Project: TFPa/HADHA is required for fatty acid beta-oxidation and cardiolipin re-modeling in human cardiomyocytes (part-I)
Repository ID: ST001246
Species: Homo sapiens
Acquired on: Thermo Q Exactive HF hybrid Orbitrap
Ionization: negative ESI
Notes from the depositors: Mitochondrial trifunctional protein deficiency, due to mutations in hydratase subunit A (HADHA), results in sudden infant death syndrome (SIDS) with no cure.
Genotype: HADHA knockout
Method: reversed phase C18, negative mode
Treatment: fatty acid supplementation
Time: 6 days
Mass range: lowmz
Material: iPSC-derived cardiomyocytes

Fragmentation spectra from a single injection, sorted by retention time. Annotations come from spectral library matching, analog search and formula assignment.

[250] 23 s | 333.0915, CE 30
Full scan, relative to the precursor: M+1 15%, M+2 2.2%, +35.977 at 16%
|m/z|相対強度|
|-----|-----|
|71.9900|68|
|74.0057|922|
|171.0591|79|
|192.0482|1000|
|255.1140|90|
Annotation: Penicillin G, CC1(C)SC2C(NC(=O)Cc3ccccc3)C(=O)N2C1C(=O)O or a close isomer (C16H18N2O4S, [M-H]-). Estimated probability 0.91.
Peaks:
  171.0591 C7H11N2OS-
  192.0482 C10H10NOS-
  255.1140 C15H15N2O2-
Candidates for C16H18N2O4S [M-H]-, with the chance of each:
  Penicillin G, CC1(C)SC2C(NC(=O)Cc3ccccc3)C(=O)N2C1C(=O)O (91%)
  something else (9%)

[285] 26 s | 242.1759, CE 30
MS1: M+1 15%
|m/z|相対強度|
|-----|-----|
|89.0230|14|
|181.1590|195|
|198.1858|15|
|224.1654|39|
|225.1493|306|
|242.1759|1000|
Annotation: Likely formula C13H25NO3 ([M-H]-, ion C13H24NO3-). Class: Fatty Acyls. Estimated probability 1.00.
Peaks:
  181.1590 C12H21O-
  198.1858 C12H24NO-
  224.1654 C13H22NO2-
  225.1493 C13H21O3-
  242.1759 C13H24NO3- (precursor)
Candidates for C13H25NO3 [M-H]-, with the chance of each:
  13-amino-13-oxotridecanoic acid, NC(=O)CCCCCCCCCCCC(=O)O (in silico) (17%)
  something else (83%)

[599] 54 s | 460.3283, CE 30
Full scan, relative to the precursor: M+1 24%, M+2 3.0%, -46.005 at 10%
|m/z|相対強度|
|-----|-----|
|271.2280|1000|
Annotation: Ion formula C24H46NO7-; adduct and structure open. Estimated probability 0.91.
Peaks:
  271.2280 C16H31O3-

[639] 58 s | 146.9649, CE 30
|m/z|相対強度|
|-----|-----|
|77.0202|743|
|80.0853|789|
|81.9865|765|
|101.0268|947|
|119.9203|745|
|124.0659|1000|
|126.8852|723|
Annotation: No confident match or formula.

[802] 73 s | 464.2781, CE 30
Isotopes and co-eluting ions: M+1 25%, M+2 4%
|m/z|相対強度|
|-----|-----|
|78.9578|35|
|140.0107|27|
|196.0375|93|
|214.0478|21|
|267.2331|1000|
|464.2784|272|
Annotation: Level 3: LPE 17:1 | C22H44NO7P | [M-H]-. The chain is known only by its carbons and double bonds.
Peaks:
  196.0375 C5H11NO5P-
  267.2331 C17H31O2-
  464.2784 C22H43NO7P- (precursor)

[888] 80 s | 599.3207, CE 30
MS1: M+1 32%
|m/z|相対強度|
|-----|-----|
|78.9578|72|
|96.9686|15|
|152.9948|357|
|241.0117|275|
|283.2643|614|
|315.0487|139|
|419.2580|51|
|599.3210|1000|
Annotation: Level 3: LPI 18:0 | C27H53O12P | [M-H]-. Branching and the place of the chain on the backbone are not determined.
Peaks:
  152.9948 C3H6O5P-
  241.0117 C6H10O8P-
  283.2643 C18H35O2-
  315.0487 C9H16O10P-
  599.3210 C27H52O12P- (precursor)

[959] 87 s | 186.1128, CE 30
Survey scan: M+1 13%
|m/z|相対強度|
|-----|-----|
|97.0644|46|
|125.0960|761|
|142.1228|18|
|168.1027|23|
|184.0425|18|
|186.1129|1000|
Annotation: Unknown.

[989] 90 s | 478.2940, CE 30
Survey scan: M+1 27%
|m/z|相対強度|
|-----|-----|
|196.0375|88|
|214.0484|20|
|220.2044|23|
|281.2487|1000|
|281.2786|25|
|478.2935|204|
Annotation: LPE 18:1, C23H46NO7P, [M-H]-; lysophosphatidylethanolamine by its class-specific fragments.
Peaks:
  196.0375 C5H11NO5P-
  281.2487 C18H33O2-
  478.2935 C23H45NO7P- (precursor)

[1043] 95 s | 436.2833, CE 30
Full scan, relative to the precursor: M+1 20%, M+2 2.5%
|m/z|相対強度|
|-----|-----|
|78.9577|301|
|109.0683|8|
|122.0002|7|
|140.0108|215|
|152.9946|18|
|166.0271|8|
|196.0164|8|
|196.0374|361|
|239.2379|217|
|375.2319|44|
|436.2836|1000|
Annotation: Ion formula C21H43NO6P-; adduct and structure open. Estimated probability 1.00.
Peaks:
  140.0108 C2H7NO4P-
  196.0374 C5H11NO5P-
  239.2379 C16H31O-
  436.2836 C21H43NO6P- (precursor)

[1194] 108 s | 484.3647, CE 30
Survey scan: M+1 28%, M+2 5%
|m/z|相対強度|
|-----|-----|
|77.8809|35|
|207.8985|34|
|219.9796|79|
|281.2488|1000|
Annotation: Ion formula C27H50NO6-; adduct and structure open. Estimated probability 0.91.
Peaks:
  281.2488 C18H33O2-

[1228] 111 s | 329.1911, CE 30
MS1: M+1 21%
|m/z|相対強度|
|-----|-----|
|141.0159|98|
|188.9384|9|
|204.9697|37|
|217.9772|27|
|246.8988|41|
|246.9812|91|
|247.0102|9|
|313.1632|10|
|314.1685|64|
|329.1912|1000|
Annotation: No confident match or formula.

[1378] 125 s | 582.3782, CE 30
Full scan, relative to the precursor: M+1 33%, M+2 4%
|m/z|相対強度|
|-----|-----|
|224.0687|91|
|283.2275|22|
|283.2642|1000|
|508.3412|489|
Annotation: C26H54NO7P, seen as [M+CH3COO]-: LPC 18:0.
Peaks:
  224.0687 C7H15NO5P-
  283.2642 C18H35O2-
  508.3412 C25H51NO7P-

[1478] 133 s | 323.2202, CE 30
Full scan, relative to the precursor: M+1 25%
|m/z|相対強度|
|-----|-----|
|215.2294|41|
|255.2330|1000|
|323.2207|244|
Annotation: Ion formula C17H32NaO4-; adduct and structure open. This ion alone may not settle the call. Estimated probability 0.95.
Peaks:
  255.2330 C16H31O2-
  323.2207 C17H32NaO4- (precursor)

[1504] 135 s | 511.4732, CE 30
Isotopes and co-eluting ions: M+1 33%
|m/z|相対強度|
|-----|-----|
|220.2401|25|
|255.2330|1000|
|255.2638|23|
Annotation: Ion formula C32H63O4-; adduct and structure open. Estimated probability 0.94.
Peaks:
  255.2330 C16H31O2-

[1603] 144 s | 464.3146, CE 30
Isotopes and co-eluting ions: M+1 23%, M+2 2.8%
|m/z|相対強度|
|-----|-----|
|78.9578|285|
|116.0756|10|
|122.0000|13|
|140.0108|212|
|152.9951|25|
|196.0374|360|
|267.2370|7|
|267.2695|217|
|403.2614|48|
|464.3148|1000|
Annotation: Ion formula C23H47NO6P-; adduct and structure open. Estimated probability 1.00.
Peaks:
  140.0108 C2H7NO4P-
  152.9951 C3H6O5P-
  196.0374 C5H11NO5P-
  267.2695 C18H35O-
  403.2614 C21H40O5P-
  464.3148 C23H47NO6P- (precursor)

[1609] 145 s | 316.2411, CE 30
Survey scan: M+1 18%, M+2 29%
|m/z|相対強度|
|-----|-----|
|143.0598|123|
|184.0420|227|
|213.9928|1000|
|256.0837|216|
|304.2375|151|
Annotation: Unassigned.

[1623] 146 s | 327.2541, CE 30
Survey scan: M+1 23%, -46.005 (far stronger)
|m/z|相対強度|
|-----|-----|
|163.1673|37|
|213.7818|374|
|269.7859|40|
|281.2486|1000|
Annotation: Ion formula C19H35O4-; adduct and structure open. Estimated probability 0.92.
Peaks:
  281.2486 C18H33O2-

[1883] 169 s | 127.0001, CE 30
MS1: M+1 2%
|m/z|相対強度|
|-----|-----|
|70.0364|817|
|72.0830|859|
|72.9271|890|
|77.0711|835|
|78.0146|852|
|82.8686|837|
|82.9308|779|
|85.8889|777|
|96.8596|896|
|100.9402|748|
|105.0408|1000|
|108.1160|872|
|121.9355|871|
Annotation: Unknown.

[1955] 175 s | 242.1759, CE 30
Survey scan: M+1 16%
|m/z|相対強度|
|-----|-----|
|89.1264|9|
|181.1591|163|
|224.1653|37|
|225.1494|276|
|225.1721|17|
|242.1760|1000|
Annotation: Likely formula C13H25NO3 ([M-H]-, ion C13H24NO3-). Estimated probability 1.00.
Peaks:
  181.1591 C12H21O-
  224.1653 C13H22NO2-
  225.1494 C13H21O3-
  242.1760 C13H24NO3- (precursor)
Candidates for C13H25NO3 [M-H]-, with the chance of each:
  13-amino-13-oxotridecanoic acid, NC(=O)CCCCCCCCCCCC(=O)O (in silico) (17%)
  something else (83%)

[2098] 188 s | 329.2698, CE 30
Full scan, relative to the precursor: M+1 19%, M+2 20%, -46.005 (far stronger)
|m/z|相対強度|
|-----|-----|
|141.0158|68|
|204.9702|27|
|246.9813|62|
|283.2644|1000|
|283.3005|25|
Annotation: Ion formula C19H37O4-; adduct and structure open. Class: Fatty Acyls. Estimated probability 0.95.
Peaks:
  283.2644 C18H35O2-
